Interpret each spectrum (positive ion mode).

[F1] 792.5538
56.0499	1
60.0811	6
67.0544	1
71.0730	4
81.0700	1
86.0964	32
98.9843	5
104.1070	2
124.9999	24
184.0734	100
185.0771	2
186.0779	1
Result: Ion formula C45H79NO8P+; adduct and structure open. Retention 3.8 min.
Annotated peaks: 60.0811 C3H10N+; 86.0964 C5H12N+; 98.9843 H4O4P+; 124.9999 C2H6O4P+; 184.0734 C5H15NO4P+

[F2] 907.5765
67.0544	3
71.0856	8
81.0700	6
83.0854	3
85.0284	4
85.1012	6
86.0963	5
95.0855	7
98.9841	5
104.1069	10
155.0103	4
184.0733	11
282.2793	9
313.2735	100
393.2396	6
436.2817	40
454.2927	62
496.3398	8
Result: Ion formula C42H89N2O14P2+; adduct and structure open. Class: Glycerophospholipids. Retention 2.9 min.
Annotated peaks: 71.0856 C5H11+; 81.0700 C6H9+; 85.1012 C6H13+; 86.0963 C5H12N+; 95.0855 C7H11+; 98.9841 H4O4P+; 104.1069 C5H14NO+; 184.0733 C5H15NO4P+; 282.2793 C18H36NO+; 313.2735 C19H37O3+; 436.2817 C21H43NO6P+; 454.2927 C21H45NO7P+; 496.3398 C24H51NO7P+

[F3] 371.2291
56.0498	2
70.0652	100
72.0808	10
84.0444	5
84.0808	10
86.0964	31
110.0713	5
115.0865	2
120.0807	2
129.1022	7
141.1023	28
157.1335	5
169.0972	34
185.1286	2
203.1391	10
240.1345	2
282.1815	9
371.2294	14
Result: Likely formula C17H30N4O5 ([M+H]+, ion C17H31N4O5+). Retention 2.3 min.
Possible structures for C17H30N4O5 [M+H]+ (probability): CCC(C)C(NC(=O)C1CCCN1C(=O)C(C)N)C(=O)NC(C)C(=O)O (in silico) (0.19); other (0.81)
Annotated peaks: 70.0652 C4H8N+; 72.0808 C4H10N+; 84.0444 C4H6NO+; 84.0808 C5H10N+; 86.0964 C5H12N+; 110.0713 C5H8N3+; 129.1022 C6H13N2O+; 141.1023 C7H13N2O+; 157.1335 C8H17N2O+; 169.0972 C8H13N2O2+; 203.1391 C9H19N2O3+ (C8H12N2O2 lost); 282.1815 C14H24N3O3+ (C3H7NO2 lost); 371.2294 precursor

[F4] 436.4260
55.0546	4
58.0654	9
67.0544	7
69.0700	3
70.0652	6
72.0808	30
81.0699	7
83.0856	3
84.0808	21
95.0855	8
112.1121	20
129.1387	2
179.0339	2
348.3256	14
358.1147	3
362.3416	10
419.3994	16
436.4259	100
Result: [M+H]+ of C27H53N3O. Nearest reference: FA 20:2 amide of spermidine; the fit is partial. Belongs to N-acyl amide. Retention 2.8 min.
Annotated peaks: 55.0546 C4H7+; 58.0654 C3H8N+; 67.0544 C5H7+; 69.0700 C5H9+; 70.0652 C4H8N+; 72.0808 C4H10N+; 81.0699 C6H9+; 83.0856 C6H11+; 84.0808 C5H10N+; 95.0855 C7H11+; 112.1121 C7H14N+; 129.1387 C7H17N2+; 348.3256 C23H42NO+ (C4H12N2 lost); 362.3416 C24H44NO+ (C3H10N2 lost); 419.3994 C27H51N2O+ (NH3 lost); 436.4259 precursor

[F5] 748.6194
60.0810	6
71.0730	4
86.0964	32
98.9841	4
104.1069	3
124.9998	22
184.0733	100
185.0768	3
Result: ether phosphatidylcholine; PC O-34:0; C42H86NO7P; [M+H]+. Sum composition; the individual chains are not resolved. Retention 3.4 min.
Annotated peaks: 60.0810 C3H10N+; 86.0964 C5H12N+; 124.9998 C2H6O4P+; 184.0733 C5H15NO4P+

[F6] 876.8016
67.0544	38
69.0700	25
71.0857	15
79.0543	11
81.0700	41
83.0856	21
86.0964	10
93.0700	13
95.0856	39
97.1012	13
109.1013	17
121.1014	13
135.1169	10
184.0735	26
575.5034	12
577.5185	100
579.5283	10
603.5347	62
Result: Ion formula C55H106NO6+; adduct and structure open. Retention 5.0 min.
Annotated peaks: 67.0544 C5H7+; 69.0700 C5H9+; 71.0857 C5H11+; 79.0543 C6H7+; 81.0700 C6H9+; 83.0856 C6H11+; 93.0700 C7H9+; 95.0856 C7H11+; 97.1012 C7H13+; 109.1013 C8H13+; 121.1014 C9H13+; 135.1169 C10H15+; 184.0735 C9H12O4+•; 575.5034 C37H67O4+; 577.5185 C37H69O4+; 603.5347 C39H71O4+

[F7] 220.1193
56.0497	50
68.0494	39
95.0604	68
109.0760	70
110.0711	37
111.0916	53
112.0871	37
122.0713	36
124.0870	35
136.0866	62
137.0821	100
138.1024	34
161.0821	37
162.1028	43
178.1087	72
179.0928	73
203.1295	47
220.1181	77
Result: Ion formula C10H14N5O+; adduct and structure open. This ion alone may not settle the call. Retention 5.3 min.
Annotated peaks: 56.0497 C3H6N+ (C7H8N4O lost); 68.0494 C4H6N+ (C6H8N4O lost); 95.0604 C5H7N2+ (C5H7N3O lost); 109.0760 C6H9N2+ (C4H5N3O lost); 110.0711 C5H8N3+ (C5H6N2O lost); 111.0916 C6H11N2+ (C4H3N3O lost); 112.0871 C5H10N3+ (C5H4N2O lost); 122.0713 C6H8N3+ (C4H6N2O lost); 124.0870 C6H10N3+ (C4H4N2O lost); 136.0866 C7H10N3+ (C3H4N2O lost); 137.0821 C6H9N4+ (C4H5NO lost); 138.1024 C7H12N3+ (C3H2N2O lost); 161.0821 C8H9N4+ (C2H5NO lost); 162.1028 C9H12N3+ (CH2N2O lost); 178.1087 C8H12N5+ (C2H2O lost); 179.0928 C8H11N4O+ (C2H3N lost); 220.1181 precursor

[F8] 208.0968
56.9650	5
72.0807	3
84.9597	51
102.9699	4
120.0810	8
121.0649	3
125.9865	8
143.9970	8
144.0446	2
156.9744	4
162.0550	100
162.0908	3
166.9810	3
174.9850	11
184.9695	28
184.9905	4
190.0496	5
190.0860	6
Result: Likely formula C11H13NO3 ([M+H]+, ion C11H14NO3+). Retention 6.6 min.
Possible structures for C11H13NO3 [M+H]+ (probability): N-acetylphenylalanine, CC(=O)NC(Cc1ccccc1)C(=O)O (0.36); ethyl 2-acetamidobenzoate, CCOC(=O)c1ccccc1NC(C)=O (0.04); other (0.60)
Annotated peaks: 120.0810 C8H10N+ (C3H4O3 lost); 162.0550 C9H8NO2+ (C2H6O lost); 190.0860 C11H12NO2+ (H2O lost)

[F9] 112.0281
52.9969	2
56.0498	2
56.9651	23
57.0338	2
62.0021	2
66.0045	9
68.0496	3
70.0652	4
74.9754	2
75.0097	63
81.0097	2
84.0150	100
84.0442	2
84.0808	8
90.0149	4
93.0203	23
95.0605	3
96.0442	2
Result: No confident match or formula. Retention 1.6 min.

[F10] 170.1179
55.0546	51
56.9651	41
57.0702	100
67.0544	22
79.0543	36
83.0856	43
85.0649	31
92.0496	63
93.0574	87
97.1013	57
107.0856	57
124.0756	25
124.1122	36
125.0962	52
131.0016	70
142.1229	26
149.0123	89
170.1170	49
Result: Ion formula C9H16NO2+; adduct and structure open. Retention 2.4 min.
Annotated peaks: 55.0546 C4H7+ (C5H9NO2 lost); 57.0702 C4H9+ (C5H7NO2 lost); 67.0544 C5H7+ (C4H9NO2 lost); 79.0543 C6H7+ (C3H9NO2 lost); 83.0856 C6H11+ (C3H5NO2 lost); 85.0649 C5H9O+ (C4H7NO lost); 92.0496 C6H6N+ (C3H10O2 lost); 93.0574 C6H7N+•; 97.1013 C7H13+ (C2H3NO2 lost); 107.0856 C8H11+ (CH5NO2 lost); 124.0756 C7H10NO+ (C2H6O lost); 124.1122 C8H14N+ (CH2O2 lost); 125.0962 C8H13O+ (CH3NO lost); 142.1229 C8H16NO+ (CO lost); 170.1170 precursor

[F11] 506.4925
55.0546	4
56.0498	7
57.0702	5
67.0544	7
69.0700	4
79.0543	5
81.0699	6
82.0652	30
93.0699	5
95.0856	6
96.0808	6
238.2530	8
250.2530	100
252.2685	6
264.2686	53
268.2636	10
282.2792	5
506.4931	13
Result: Ion formula C33H64NO2+; adduct and structure open. Retention 3.8 min.
Annotated peaks: 56.0498 C3H6N+; 57.0702 C4H9+; 67.0544 C5H7+; 79.0543 C6H7+; 81.0699 C6H9+; 82.0652 C5H8N+; 93.0699 C7H9+; 95.0856 C7H11+; 96.0808 C6H10N+; 238.2530 C16H32N+; 250.2530 C17H32N+; 252.2685 C17H34N+; 264.2686 C18H34N+; 268.2636 C17H34NO+; 282.2792 C18H36NO+; 506.4931 precursor

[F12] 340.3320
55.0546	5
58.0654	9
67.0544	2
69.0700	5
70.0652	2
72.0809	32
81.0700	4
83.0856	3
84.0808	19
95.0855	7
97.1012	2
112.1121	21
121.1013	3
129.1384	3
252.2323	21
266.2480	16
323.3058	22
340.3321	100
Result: Likely formula C20H41N3O ([M+H]+, ion C20H42N3O+). Retention 2.8 min.
Annotated peaks: 55.0546 C4H7+; 58.0654 C3H8N+; 67.0544 C5H7+; 69.0700 C5H9+; 70.0652 C4H8N+; 72.0809 C4H10N+; 81.0700 C6H9+; 83.0856 C6H11+; 84.0808 C5H10N+; 95.0855 C7H11+; 97.1012 C7H13+; 112.1121 C7H14N+; 121.1013 C9H13+; 129.1384 C7H17N2+; 252.2323 C16H30NO+ (C4H12N2 lost); 266.2480 C17H32NO+ (C3H10N2 lost); 323.3058 C20H39N2O+ (NH3 lost); 340.3321 precursor

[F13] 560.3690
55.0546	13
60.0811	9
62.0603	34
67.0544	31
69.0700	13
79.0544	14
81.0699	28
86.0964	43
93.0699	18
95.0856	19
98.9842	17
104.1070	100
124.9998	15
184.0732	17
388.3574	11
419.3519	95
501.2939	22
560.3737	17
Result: Ion formula C27H56NNaO7P+; adduct and structure open. Class: Glycerophospholipids. This ion alone may not settle the call. Retention 3.1 min.
Annotated peaks: 55.0546 C4H7+; 60.0811 C3H10N+; 62.0603 C2H8NO+; 67.0544 C5H7+; 69.0700 C5H9+; 79.0544 C6H7+; 81.0699 C6H9+; 86.0964 C5H12N+; 93.0699 C7H9+; 95.0856 C7H11+; 104.1070 C5H14NO+; 388.3574 C26H46NO+ (CH10NaO6P lost); 501.2939 C24H47NaO7P+ (C3H9N lost); 560.3737 precursor

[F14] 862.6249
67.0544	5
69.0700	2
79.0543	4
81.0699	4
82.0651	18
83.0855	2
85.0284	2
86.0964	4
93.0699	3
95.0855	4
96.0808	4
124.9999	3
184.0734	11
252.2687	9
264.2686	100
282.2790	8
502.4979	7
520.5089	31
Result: Level 3: C46H87NO13 | [M+H]+ | Hex2Cer 18:1;O2/16:0 or isomer. Double-bond positions are not determined. Retention 3.5 min.
Annotated peaks: 184.0734 C9H12O4+•; 252.2687 C17H34N+; 264.2686 C18H34N+; 282.2790 C18H36NO+; 502.4979 C34H64NO+; 520.5089 C34H66NO2+

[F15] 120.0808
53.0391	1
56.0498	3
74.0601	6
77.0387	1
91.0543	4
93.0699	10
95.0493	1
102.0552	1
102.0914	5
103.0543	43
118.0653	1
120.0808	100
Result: [M+H-H2O]+, C8H11NO, NCC(O)c1ccccc1, Phenylethanolamine [level 2]. (Organonitrogen compounds). Retention 0.6 min.
Annotated peaks: 53.0391 C4H5+ (C4H5N lost); 91.0543 C7H7+ benzyl/tropylium; 93.0699 C7H9+ (HCN lost); 103.0543 C8H7+ (NH3 lost); 120.0808 precursor

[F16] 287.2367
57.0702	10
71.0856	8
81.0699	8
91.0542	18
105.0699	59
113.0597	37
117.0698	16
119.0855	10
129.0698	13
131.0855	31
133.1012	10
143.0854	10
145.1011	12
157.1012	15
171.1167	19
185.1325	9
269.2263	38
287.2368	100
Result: Ion formula C20H31O+; adduct and structure open. Retention 3.4 min.
Annotated peaks: 57.0702 C4H9+; 71.0856 C5H11+; 81.0699 C6H9+; 91.0542 C7H7+ (C13H24O lost); 105.0699 C8H9+ (C12H22O lost); 117.0698 C9H9+ (C11H22O lost); 119.0855 C9H11+ (C11H20O lost); 129.0698 C10H9+ (C10H22O lost); 131.0855 C10H11+ (C10H20O lost); 133.1012 C10H13+ (C10H18O lost); 143.0854 C11H11+ (C9H20O lost); 145.1011 C11H13+ (C9H18O lost); 157.1012 C12H13+ (C8H18O lost); 171.1167 C13H15+ (C7H16O lost); 185.1325 C14H17+ (C6H14O lost); 269.2263 C20H29+ (H2O lost); 287.2368 precursor

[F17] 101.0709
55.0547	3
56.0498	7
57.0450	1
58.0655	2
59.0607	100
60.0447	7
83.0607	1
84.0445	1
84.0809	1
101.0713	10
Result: Likely formula C4H8N2O ([M+H]+, ion C4H9N2O+). Class: Carboxylic acids and derivatives. Retention 3.7 min.
Possible structures for C4H8N2O [M+H]+ (probability): N-(1-aminoethylidene)acetamide, CC(=O)N=C(C)N (0.10); N-(methyliminomethyl)acetamide, CN=CNC(C)=O (0.05); other (0.85)
Annotated peaks: 56.0498 C3H6N+ (CH3NO lost); 59.0607 C2H7N2+ (C2H2O lost); 60.0447 C2H6NO+ (C2H3N lost); 101.0713 precursor

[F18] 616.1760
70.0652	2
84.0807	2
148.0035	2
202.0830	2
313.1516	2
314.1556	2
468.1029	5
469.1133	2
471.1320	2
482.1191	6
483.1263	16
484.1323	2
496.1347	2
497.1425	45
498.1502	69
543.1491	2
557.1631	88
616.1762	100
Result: Unassigned. Retention 2.8 min.

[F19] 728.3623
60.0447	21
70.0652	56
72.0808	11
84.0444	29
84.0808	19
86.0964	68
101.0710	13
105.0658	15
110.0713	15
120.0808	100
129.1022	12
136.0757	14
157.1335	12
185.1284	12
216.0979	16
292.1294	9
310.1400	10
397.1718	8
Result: Likely formula C35H49N7O10 ([M+H]+, ion C35H50N7O10+). Class: Carboxylic acids and derivatives. Retention 2.4 min.
Possible structures for C35H49N7O10 [M+H]+ (probability): CCC(C)C(N)C(=O)NC(C)C(=O)NC(Cc1ccccc1)C(=O)NC(CO)C(=O)NC(CCC(N)=O)C(=O)NC(Cc1ccc(O)cc1)C(=O)O (in silico) (0.19); other (0.81)
Annotated peaks: 60.0447 C2H6NO+; 70.0652 C4H8N+; 72.0808 C4H10N+; 84.0444 C4H6NO+; 84.0808 C5H10N+; 86.0964 C5H12N+; 101.0710 C4H9N2O+; 105.0658 C3H9N2O2+; 110.0713 C5H8N3+; 120.0808 C8H10N+; 129.1022 C6H13N2O+; 136.0757 C8H10NO+; 157.1335 C8H17N2O+; 185.1284 C9H17N2O2+; 216.0979 C8H14N3O4+; 292.1294 C14H18N3O4+; 397.1718 C17H25N4O7+

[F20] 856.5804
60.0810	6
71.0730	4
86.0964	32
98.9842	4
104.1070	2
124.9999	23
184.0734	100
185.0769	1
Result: [M+H]+ of PC 42:9, C50H82NO8P. Retention 3.8 min.
Annotated peaks: 60.0810 C3H10N+; 86.0964 C5H12N+; 98.9842 H4O4P+; 124.9999 C2H6O4P+; 184.0734 C5H15NO4P+

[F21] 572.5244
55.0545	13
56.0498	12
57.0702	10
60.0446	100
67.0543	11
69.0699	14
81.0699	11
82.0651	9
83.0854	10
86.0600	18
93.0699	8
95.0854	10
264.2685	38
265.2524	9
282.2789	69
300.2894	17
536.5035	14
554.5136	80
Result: Ion formula C34H70NO5+; adduct and structure open. Class: Sphingolipids. Retention 3.4 min.
Annotated peaks: 55.0545 C4H7+; 56.0498 C3H6N+; 57.0702 C4H9+; 60.0446 C2H6NO+; 67.0543 C5H7+; 69.0699 C5H9+; 81.0699 C6H9+; 82.0651 C5H8N+; 83.0854 C6H11+; 86.0600 C4H8NO+; 93.0699 C7H9+; 95.0854 C7H11+; 264.2685 C18H34N+; 265.2524 C18H33O+; 282.2789 C18H36NO+; 300.2894 C18H38NO2+; 536.5035 C34H66NO3+ (2 H2O lost); 554.5136 C34H68NO4+ (H2O lost)

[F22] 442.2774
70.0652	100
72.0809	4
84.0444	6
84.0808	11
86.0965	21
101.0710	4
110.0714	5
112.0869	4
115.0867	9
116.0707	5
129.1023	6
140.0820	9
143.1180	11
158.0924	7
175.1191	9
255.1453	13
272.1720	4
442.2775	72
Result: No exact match. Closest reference: a known compound, CCC(C)C(N)C(=O)N1CCCC1C(=O)NC(CCCN=C(N)N)C(=O)O ([M+H]+ 385.2558), shifted by +57.0215 (+C2H3NO). So [M+H]+ of C19H35N7O5. The scaffold is a hypothesis. Retention 2.2 min.
Annotated peaks: 70.0652 C4H8N+; 72.0809 C4H10N+; 84.0444 C4H6NO+; 84.0808 C5H10N+; 86.0965 C5H12N+; 110.0714 C5H8N3+; 112.0869 C5H10N3+; 115.0867 C5H11N2O+; 116.0707 C5H10NO2+; 129.1023 C6H13N2O+; 140.0820 C6H10N3O+; 143.1180 C7H15N2O+; 158.0924 C6H12N3O2+; 175.1191 C6H15N4O2+; 255.1453 C11H19N4O3+ (C8H17N3O2 lost); 272.1720 C11H22N5O3+ (C8H14N2O2 lost); 442.2775 precursor

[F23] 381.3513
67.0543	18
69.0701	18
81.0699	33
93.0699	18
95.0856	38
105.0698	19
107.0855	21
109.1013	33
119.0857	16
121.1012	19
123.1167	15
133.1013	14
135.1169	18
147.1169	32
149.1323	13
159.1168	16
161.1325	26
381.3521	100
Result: Ion formula C28H45+; adduct and structure open. Class: Steroids and steroid derivatives. Retention 3.7 min.
Annotated peaks: 67.0543 C5H7+; 69.0701 C5H9+; 81.0699 C6H9+; 93.0699 C7H9+; 95.0856 C7H11+; 105.0698 C8H9+; 107.0855 C8H11+; 109.1013 C8H13+; 119.0857 C9H11+; 121.1012 C9H13+; 123.1167 C9H15+; 133.1013 C10H13+; 135.1169 C10H15+; 147.1169 C11H15+; 149.1323 C11H17+; 159.1168 C12H15+; 161.1325 C12H17+; 381.3521 precursor

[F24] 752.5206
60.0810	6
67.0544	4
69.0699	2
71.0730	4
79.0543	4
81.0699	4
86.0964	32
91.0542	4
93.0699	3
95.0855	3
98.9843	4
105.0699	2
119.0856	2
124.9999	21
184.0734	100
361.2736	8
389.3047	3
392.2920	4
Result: Fragments are those of a phosphatidylcholine. Mass fits PC 34:5, C42H74NO8P, as [M+H]+. Only the total of carbons and double bonds is known. Retention 3.6 min.
Annotated peaks: 60.0810 C3H10N+; 67.0544 C5H7+; 86.0964 C5H12N+; 91.0542 C7H7+; 124.9999 C2H6O4P+; 184.0734 C5H15NO4P+; 361.2736 C23H37O3+

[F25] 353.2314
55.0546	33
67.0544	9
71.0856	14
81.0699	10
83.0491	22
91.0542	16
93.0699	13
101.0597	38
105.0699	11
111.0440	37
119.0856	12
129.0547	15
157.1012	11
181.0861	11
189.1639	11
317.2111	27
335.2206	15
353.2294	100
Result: No annotation. Retention 2.7 min.

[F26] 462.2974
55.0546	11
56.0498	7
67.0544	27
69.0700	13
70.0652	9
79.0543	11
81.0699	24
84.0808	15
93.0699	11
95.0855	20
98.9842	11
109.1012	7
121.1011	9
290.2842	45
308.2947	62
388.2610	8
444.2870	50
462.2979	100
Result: Ion formula C23H45NO6P+; adduct and structure open. Class: Glycerophospholipids. Retention 2.9 min.
Annotated peaks: 55.0546 C4H7+; 56.0498 C3H6N+; 67.0544 C5H7+; 69.0700 C5H9+; 70.0652 C4H8N+; 79.0543 C6H7+; 81.0699 C6H9+; 84.0808 C5H10N+; 93.0699 C7H9+; 95.0855 C7H11+; 98.9842 H4O4P+; 109.1012 C8H13+; 121.1011 C9H13+; 290.2842 C20H36N+ (C3H9O6P lost); 308.2947 C20H38NO+ (C3H7O5P lost); 388.2610 C20H39NO4P+ (C3H6O2 lost); 444.2870 C23H43NO5P+ (H2O lost); 462.2979 precursor

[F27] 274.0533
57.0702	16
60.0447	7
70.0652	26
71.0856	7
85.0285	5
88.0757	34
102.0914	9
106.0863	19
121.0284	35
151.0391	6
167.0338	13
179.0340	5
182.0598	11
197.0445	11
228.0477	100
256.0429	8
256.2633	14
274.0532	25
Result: C14H12NO3S+ fits the precursor and fragments; [M+H]+ of C14H11NO3S. Structure not assigned. Retention 2.7 min.
Annotated peaks: 60.0447 C2H6NO+; 85.0285 C4H5O2+ (C10H7NOS lost); 121.0284 C7H5O2+ (C7H7NOS lost); 151.0391 C8H7O3+ (C6H5NS lost); 182.0598 C12H8NO+ (C2H4O2S lost); 228.0477 C13H10NOS+ (CH2O2 lost); 256.0429 C14H10NO2S+ (H2O lost); 274.0532 precursor

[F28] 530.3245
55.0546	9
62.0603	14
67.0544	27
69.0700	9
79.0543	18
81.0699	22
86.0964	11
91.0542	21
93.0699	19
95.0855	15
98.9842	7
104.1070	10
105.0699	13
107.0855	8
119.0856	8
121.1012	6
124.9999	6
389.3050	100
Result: Ion formula C27H49NO7P+; adduct and structure open. Class: Glycerophospholipids. Retention 3.0 min.
Annotated peaks: 55.0546 C4H7+; 62.0603 C2H8NO+; 67.0544 C5H7+; 69.0700 C5H9+; 79.0543 C6H7+; 81.0699 C6H9+; 86.0964 C5H12N+; 91.0542 C7H7+; 93.0699 C7H9+; 95.0855 C7H11+; 98.9842 H4O4P+; 104.1070 C5H14NO+; 105.0699 C8H9+; 107.0855 C8H11+; 119.0856 C9H11+; 121.1012 C9H13+; 124.9999 C2H6O4P+; 389.3050 C25H41O3+ (C2H8NO4P lost)

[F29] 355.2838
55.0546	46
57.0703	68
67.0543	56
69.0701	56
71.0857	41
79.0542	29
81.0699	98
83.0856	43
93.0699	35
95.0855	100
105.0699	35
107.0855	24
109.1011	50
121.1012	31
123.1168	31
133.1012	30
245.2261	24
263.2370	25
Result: Tentative: MG 18:2 (C21H38O4, [M+H]+). The chain is known only by its carbons and double bonds. (monoacylglycerol). Retention 0.2 min.
Annotated peaks: 55.0546 C4H7+; 57.0703 C4H9+; 67.0543 C5H7+; 69.0701 C5H9+; 71.0857 C5H11+; 79.0542 C6H7+; 81.0699 C6H9+; 83.0856 C6H11+; 93.0699 C7H9+; 95.0855 C7H11+; 105.0699 C8H9+; 107.0855 C8H11+; 109.1011 C8H13+; 121.1012 C9H13+; 123.1168 C9H15+; 133.1012 C10H13+

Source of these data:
Source: Mus musculus
Mass spectrometer: Q Exactive
Preparation in this study: Aqueous-organic mixed extraction of frozen tissue; reverse phase C8 LC, Q Exactive Plus, positive ESI, data-dependent MS2; sulfadimethoxine and sulfachloropyridazine internal standards.
Sample metadata: health: Chagas disease; method: reverse phase C8, positive ESI, Q Exactive Plus, ddMS2; time: 89 days post infection; material: large intestine tissue; treatment: Trypanosoma cruzi infection; setting: 2.5 cm from anus
Project: Mice GIMap Large-Intestine Positive
